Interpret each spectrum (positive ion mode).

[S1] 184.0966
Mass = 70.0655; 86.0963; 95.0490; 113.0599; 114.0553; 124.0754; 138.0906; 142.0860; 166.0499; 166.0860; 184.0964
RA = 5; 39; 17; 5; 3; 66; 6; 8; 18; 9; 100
ann = C4H8N+ loss of C5H6O3; C5H12N+ loss of C4H2O3; C6H7O+ loss of C3H7NO2; C6H9O2+ loss of C3H5NO; C5H8NO2+ loss of C4H6O; C7H10NO+ loss of C2H4O2; C8H12NO+ loss of CH2O2; C7H12NO2+ loss of C2H2O; -; C9H12NO2+ loss of H2O; C9H14NO3+ precursor
Assignment: The ion is C9H14NO3+. Estimated probability 1.00. tR 0.5 min.

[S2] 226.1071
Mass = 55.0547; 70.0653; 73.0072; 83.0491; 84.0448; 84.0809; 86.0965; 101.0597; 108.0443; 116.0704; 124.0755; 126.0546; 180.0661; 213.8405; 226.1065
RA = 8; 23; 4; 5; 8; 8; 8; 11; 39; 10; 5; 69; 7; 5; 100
ann = C4H7+ loss of C7H9NO4; C4H8N+ loss of C7H8O4; -; C5H7O+ loss of C6H9NO3; C4H6NO+ loss of C7H10O3; C5H10N+ loss of C6H6O4; C5H12N+ loss of C6H4O4; C5H9O2+ loss of C6H7NO2; C6H6NO+ loss of C5H10O3; C5H10NO2+ loss of C6H6O2; C7H10NO+ loss of C4H6O3; C6H8NO2+ loss of C5H8O2; C9H10NO3+ loss of C2H6O; -; C11H16NO4+ precursor
Assignment: The ion is C11H16NO4+. Estimated probability 1.00. tR 0.5 min.

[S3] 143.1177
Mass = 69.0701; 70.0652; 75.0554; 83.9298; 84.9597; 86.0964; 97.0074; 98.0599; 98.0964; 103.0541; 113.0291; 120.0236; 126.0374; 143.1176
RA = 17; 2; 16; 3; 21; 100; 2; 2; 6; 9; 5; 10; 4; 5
ann = C5H9+ loss of C2H6N2O; -; C2H7N2O+ loss of C5H8; -; -; C5H12N+ loss of C2H3NO; -; -; C6H12N+ loss of CH3NO; -; -; -; -; C7H15N2O+ precursor
Assignment: Ion C7H15N2O+, likely [M+H]+ of C7H14N2O; structure open. Class: Carboxylic acids and derivatives. Estimated probability 0.90. tR 0.5 min.

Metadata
Species: Mus musculus
Mass spectrometer: Q Exactive
Study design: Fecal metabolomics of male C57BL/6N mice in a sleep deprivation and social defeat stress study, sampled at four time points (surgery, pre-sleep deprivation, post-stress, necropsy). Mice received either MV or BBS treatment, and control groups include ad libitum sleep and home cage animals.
This injection: strain: C57BL/6N; time: necropsy; extract: methanol-water (1:1); latitude and longitude as deposited: 42.06 N, 87.67 W; method: C18 reverse phase, positive mode, Q Exactive; material: stool; sleep: sleep deprivation; treatment: BBS (control)
Study: ONR Primary - Stool
